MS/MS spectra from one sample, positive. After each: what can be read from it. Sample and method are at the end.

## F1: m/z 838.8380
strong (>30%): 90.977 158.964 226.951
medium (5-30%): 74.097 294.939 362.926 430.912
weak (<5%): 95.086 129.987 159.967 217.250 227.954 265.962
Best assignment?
No confident match or formula. Elutes at 12.4 min.

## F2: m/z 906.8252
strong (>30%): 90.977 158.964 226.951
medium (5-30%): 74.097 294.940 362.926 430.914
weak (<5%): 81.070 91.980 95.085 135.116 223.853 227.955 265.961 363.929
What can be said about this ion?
No annotation. Elutes at 12.5 min.

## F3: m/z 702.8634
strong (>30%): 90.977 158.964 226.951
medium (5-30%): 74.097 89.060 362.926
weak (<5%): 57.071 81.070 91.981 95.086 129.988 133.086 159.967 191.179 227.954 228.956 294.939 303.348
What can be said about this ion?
No annotation. Elutes at 12.1 min.

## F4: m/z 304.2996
strong (>30%): 80.050 [C5H6N+] 304.300 [C21H38N+ precursor]
medium (5-30%): 57.071 [C4H9+] 62.982 91.055 [C7H7+] 129.988
weak (<5%): 58.066 [C3H8N+] 68.006 71.086 [C5H11+] 74.097 76.072 81.053 85.102 85.998 90.977 95.086 130.990 151.968 159.043 162.070 175.111 191.179 [C14H23+] 192.182 200.034 212.238 217.778
Identity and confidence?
Cetylpyridinium, CCCCCCCCCCCCCCCC[n+]1ccccc1 or a close isomer (C21H38N, [M]+). Class: Pyridines and derivatives. Elutes at 12.1 min.
Ranked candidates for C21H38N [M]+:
  Cetylpyridinium, CCCCCCCCCCCCCCCC[n+]1ccccc1: 0.92
  other: 0.08

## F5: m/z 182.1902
strong (>30%): 182.190 [C12H24N+ precursor]
medium (5-30%): 55.055 [C4H7+] 83.086 [C6H11+ (C6H13N lost)] 100.112 [C6H14N+ (C6H10 lost)] 114.957 116.972 117.980 128.143 [C8H18N+ (C4H6 lost)]
weak (<5%): 56.919 70.065 [C4H8N+] 73.029 75.945 113.964 115.964 118.879 126.127 [C8H16N+ (C4H8 lost)] 132.967 168.849
Annotation?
Composition C12H24N+; not identified further. Class: Organonitrogen compounds. Elutes at 12.0 min.

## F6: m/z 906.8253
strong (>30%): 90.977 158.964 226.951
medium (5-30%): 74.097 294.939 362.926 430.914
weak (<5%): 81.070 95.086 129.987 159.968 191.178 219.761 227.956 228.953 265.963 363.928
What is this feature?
Not annotated. Elutes at 12.4 min.

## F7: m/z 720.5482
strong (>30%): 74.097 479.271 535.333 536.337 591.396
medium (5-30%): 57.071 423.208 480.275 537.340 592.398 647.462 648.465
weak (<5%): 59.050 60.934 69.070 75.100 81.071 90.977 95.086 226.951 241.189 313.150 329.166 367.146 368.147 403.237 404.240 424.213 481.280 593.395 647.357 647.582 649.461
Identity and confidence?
Unknown. Elutes at 12.1 min.

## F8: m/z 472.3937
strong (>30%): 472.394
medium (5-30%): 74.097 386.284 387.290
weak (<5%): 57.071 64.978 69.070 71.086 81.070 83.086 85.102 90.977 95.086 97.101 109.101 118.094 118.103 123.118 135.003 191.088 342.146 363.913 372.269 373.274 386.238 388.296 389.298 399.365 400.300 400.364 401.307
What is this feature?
Unassigned. Elutes at 12.3 min.

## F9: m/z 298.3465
strong (>30%): 298.347 [C20H44N+ precursor]
medium (5-30%): 74.097 [C4H12N+]
weak (<5%): 57.071 [C4H9+] 69.993 71.086 [C5H11+] 72.081 [C4H10N+] 73.029 76.031 85.102 [C6H13+] 95.050 109.101 121.065 133.101 145.101 155.085 159.116 167.033 200.147 202.957 211.147 253.195 268.700 282.280
Annotation?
Composition C20H44N+; not identified further. Class: Organonitrogen compounds. Elutes at 12.4 min.

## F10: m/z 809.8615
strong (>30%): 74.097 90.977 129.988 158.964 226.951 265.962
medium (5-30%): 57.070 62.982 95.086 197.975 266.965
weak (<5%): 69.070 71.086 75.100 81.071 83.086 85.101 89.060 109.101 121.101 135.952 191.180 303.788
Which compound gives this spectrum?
Unknown. Elutes at 12.3 min.

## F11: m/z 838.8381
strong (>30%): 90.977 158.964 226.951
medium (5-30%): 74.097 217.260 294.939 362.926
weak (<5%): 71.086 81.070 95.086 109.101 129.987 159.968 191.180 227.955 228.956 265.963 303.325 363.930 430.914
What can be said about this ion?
Unknown. Elutes at 12.1 min.

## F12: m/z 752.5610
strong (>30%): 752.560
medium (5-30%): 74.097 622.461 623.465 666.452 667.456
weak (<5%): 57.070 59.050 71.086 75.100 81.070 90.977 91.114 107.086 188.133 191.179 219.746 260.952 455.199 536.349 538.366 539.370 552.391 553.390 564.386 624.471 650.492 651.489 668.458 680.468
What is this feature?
Unassigned. Elutes at 12.5 min.

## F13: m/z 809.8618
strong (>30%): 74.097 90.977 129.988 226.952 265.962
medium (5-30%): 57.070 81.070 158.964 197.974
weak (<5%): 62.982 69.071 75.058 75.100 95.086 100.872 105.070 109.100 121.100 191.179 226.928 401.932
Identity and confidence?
Unassigned. Elutes at 12.1 min.

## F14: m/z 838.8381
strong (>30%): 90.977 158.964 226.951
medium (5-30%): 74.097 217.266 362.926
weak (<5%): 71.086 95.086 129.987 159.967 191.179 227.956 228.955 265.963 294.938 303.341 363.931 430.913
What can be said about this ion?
Unassigned. Elutes at 12.2 min.

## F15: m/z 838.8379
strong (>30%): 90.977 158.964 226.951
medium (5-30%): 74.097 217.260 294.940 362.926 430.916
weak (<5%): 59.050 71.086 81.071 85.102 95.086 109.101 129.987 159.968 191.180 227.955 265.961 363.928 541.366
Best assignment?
No confident match or formula. Elutes at 12.0 min.

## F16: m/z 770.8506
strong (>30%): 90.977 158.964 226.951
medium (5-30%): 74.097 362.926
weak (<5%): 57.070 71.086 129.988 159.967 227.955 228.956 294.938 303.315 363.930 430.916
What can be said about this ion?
Not annotated. Elutes at 12.6 min.

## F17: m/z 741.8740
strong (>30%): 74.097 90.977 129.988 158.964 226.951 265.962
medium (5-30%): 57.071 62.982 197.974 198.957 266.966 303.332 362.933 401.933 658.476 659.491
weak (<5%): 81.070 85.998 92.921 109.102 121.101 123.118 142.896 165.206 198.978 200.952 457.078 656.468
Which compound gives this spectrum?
Not annotated. Elutes at 12.6 min.

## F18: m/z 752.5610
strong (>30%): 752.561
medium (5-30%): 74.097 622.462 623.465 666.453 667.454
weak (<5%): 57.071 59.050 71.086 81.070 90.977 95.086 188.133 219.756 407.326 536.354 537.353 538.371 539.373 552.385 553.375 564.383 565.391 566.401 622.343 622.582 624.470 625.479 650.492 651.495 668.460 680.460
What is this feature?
Unassigned. Elutes at 12.6 min.

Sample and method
Source given for the study: environmental samples
MS platform: Q Exactive HF
Study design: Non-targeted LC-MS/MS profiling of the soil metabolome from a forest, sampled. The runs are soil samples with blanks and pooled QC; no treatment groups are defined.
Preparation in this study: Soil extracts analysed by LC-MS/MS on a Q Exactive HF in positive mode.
Setting: forest
Material: forest soil
Method: positive mode LC-MS/MS, Q Exactive HF
Project: Tuebingen Forest Soil Meta-Metabolome
